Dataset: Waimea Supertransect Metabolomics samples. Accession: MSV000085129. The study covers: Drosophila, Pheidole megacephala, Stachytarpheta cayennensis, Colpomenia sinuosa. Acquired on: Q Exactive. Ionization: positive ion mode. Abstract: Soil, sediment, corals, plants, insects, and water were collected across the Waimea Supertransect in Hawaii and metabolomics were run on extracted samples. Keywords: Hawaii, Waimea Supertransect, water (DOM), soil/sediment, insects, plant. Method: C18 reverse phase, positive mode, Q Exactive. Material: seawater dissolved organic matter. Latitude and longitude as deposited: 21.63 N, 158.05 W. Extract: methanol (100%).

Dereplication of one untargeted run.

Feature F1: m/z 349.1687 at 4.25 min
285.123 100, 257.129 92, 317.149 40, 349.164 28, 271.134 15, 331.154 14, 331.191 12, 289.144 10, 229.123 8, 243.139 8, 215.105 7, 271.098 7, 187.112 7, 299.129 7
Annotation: No confident match or formula.

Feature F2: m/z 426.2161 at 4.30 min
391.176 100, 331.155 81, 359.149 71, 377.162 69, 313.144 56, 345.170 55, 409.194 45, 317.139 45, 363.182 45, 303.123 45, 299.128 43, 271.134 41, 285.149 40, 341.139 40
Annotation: C21H32NO8+; most likely C21H28O8 as [M+NH4]+. No structure assigned.
Assigned peaks: 391.176 C21H27O7+ (H2O + NH3 lost) | 377.162 C20H25O7+ (CH7NO lost) | 363.182 C20H27O6+ (CH5NO2 lost) | 359.149 C20H23O6+ (CH9NO2 lost) | 345.170 C20H25O5+ (CH7NO3 lost) | 341.139 C20H21O5+ (CH11NO3 lost) | 331.155 C19H23O5+ (C2H9NO3 lost) | 317.139 C18H21O5+ | 313.144 C19H21O4+ | 299.128 C18H19O4+ | 285.149 C18H21O3+

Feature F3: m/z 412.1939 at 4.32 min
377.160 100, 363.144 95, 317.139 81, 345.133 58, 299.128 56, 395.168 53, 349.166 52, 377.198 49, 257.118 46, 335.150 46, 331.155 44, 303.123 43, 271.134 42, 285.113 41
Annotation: C20H30NO8+; most likely C20H26O8 as [M+NH4]+. No structure assigned.
Assigned peaks: 377.160 C20H25O7+ (H2O + NH3 lost) | 363.144 C19H23O7+ (CH7NO lost) | 349.166 C19H25O6+ (CH5NO2 lost) | 345.133 C19H21O6+ (CH9NO2 lost) | 335.150 C18H23O6+ (C2H7NO2 lost) | 331.155 C19H23O5+ (CH7NO3 lost) | 317.139 C18H21O5+ (C2H9NO3 lost) | 303.123 C17H19O5+ | 299.128 C18H19O4+ | 285.113 C17H17O4+ | 271.134 C17H19O3+

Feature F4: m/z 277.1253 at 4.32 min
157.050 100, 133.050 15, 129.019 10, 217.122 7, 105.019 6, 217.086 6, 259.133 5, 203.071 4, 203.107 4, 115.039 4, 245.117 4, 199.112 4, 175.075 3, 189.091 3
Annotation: Not annotated.

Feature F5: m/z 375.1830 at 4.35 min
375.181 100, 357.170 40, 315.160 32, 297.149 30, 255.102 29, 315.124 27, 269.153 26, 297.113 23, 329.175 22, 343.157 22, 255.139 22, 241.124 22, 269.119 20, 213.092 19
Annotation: Ion formula C21H27O6+; adduct and structure open.
Assigned peaks: 375.181 C21H27O6+ (precursor) | 357.170 C21H25O5+ (H2O lost) | 343.157 C20H23O5+ (CH4O lost) | 329.175 C20H25O4+ (CH2O2 lost) | 315.160 C19H23O4+ (C2H4O2 lost) | 315.124 C18H19O5+ (C3H8O lost) | 297.149 C19H21O3+ (C2H6O3 lost) | 297.113 C18H17O4+ (C3H10O2 lost) | 269.119 C17H17O3+ | 255.139 C17H19O2+ | 255.102 C16H15O3+ | 241.124 C16H17O2+ | 213.092 C14H13O2+

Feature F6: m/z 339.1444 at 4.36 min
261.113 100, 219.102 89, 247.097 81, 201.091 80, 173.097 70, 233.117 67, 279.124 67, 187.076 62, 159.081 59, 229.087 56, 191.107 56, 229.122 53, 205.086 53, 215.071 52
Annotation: C17H23O7+; most likely C17H22O7 as [M+H]+. No structure assigned.
Assigned peaks: 279.124 C15H19O5+ (C2H4O2 lost) | 261.113 C15H17O4+ (C2H6O3 lost) | 247.097 C14H15O4+ (C3H8O3 lost) | 233.117 C14H17O3+ | 229.122 C15H17O2+ | 229.087 C14H13O3+ | 219.102 C13H15O3+ | 205.086 C12H13O3+ | 201.091 C13H13O2+ | 191.107 C12H15O2+ | 187.076 C12H11O2+ | 173.097 C12H13O+ | 159.081 C11H11O+

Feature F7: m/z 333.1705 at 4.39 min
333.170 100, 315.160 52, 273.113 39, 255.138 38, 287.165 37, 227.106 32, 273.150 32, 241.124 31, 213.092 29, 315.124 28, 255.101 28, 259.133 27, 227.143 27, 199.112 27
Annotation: Ion formula C19H25O5+; adduct and structure open.
Assigned peaks: 333.170 C19H25O5+ (precursor) | 315.160 C19H23O4+ (H2O lost) | 287.165 C18H23O3+ (CH2O2 lost) | 273.150 C17H21O3+ (C2H4O2 lost) | 273.113 C16H17O4+ (C3H8O lost) | 259.133 C16H19O3+ (C3H6O2 lost) | 255.138 C17H19O2+ (C2H6O3 lost) | 255.101 C16H15O3+ (C3H10O2 lost) | 241.124 C16H17O2+ (C3H8O3 lost) | 227.143 C16H19O+ | 227.106 C15H15O2+ | 213.092 C14H13O2+ | 199.112 C14H15O+

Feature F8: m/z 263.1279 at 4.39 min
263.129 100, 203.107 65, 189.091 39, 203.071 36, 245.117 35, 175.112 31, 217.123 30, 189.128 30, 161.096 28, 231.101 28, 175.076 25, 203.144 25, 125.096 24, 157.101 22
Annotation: Ion formula C15H19O4+; adduct and structure open.
Assigned peaks: 263.129 C15H19O4+ (precursor) | 245.117 C15H17O3+ (H2O lost) | 231.101 C14H15O3+ (CH4O lost) | 217.123 C14H17O2+ (CH2O2 lost) | 203.107 C13H15O2+ (C2H4O2 lost) | 203.071 C12H11O3+ (C3H8O lost) | 189.128 C13H17O+ (C2H2O3 lost) | 189.091 C12H13O2+ (C3H6O2 lost) | 175.112 C12H15O+ (C3H4O3 lost) | 175.076 C11H11O2+ (C4H8O2 lost) | 161.096 C11H13O+ | 157.101 C12H13+ | 125.096 C8H13O+

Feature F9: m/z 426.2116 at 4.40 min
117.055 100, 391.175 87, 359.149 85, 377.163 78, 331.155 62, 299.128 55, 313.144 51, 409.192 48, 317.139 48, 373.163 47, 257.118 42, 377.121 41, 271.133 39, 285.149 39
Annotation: C21H32NO8+; most likely C21H28O8 as [M+NH4]+. No structure assigned.
Assigned peaks: 391.175 C21H27O7+ (H2O + NH3 lost) | 377.163 C20H25O7+ (CH7NO lost) | 359.149 C20H23O6+ (CH9NO2 lost) | 331.155 C19H23O5+ (C2H9NO3 lost) | 317.139 C18H21O5+ | 313.144 C19H21O4+ | 299.128 C18H19O4+ | 285.149 C18H21O3+ | 117.055 C5H9O3+

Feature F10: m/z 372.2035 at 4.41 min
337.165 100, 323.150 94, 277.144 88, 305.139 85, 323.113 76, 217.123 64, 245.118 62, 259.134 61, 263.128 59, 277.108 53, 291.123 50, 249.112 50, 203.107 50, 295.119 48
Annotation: C18H30NO7+; most likely C18H26O7 as [M+NH4]+. No structure assigned.
Assigned peaks: 337.165 C18H25O6+ (H2O + NH3 lost) | 323.150 C17H23O6+ (CH7NO lost) | 305.139 C17H21O5+ (CH9NO2 lost) | 295.119 C15H19O6+ (C3H11NO lost) | 291.123 C16H19O5+ (C2H11NO2 lost) | 277.144 C16H21O4+ (C2H9NO3 lost) | 277.108 C15H17O5+ (C3H13NO2 lost) | 263.128 C15H19O4+ | 259.134 C16H19O3+ | 245.118 C15H17O3+ | 203.107 C13H15O2+

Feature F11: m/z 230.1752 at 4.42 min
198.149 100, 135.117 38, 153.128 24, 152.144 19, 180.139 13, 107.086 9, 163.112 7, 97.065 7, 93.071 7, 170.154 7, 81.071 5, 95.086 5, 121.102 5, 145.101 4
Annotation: C12H24NO3+; most likely C12H23NO3 as [M+H]+. No structure assigned. Class: Fatty Acyls.
Assigned peaks: 198.149 C11H20NO2+ (CH4O lost) | 180.139 C11H18NO+ (CH6O2 lost) | 170.154 C10H20NO+ (C2H4O2 lost) | 163.112 C11H15O+ (CH9NO2 lost) | 153.128 C10H17O+ (C2H7NO2 lost) | 152.144 C10H18N+ (C2H6O3 lost) | 135.117 C10H15+ (C2H9NO3 lost) | 121.102 C9H13+ | 107.086 C8H11+ | 97.065 C6H9O+ | 95.086 C7H11+ | 93.071 C7H9+ | 81.071 C6H9+

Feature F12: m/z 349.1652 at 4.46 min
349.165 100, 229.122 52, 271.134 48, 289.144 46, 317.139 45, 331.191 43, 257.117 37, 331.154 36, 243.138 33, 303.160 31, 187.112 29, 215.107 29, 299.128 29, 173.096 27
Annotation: Ion formula C19H25O6+; adduct and structure open.
Assigned peaks: 349.165 C19H25O6+ (precursor) | 331.154 C19H23O5+ (H2O lost) | 317.139 C18H21O5+ (CH4O lost) | 303.160 C18H23O4+ (CH2O2 lost) | 299.128 C18H19O4+ (CH6O2 lost) | 289.144 C17H21O4+ (C2H4O2 lost) | 271.134 C17H19O3+ (C2H6O3 lost) | 257.117 C16H17O3+ (C3H8O3 lost) | 243.138 C16H19O2+ | 229.122 C15H17O2+ | 215.107 C14H15O2+ | 187.112 C13H15O+ | 173.096 C12H13O+
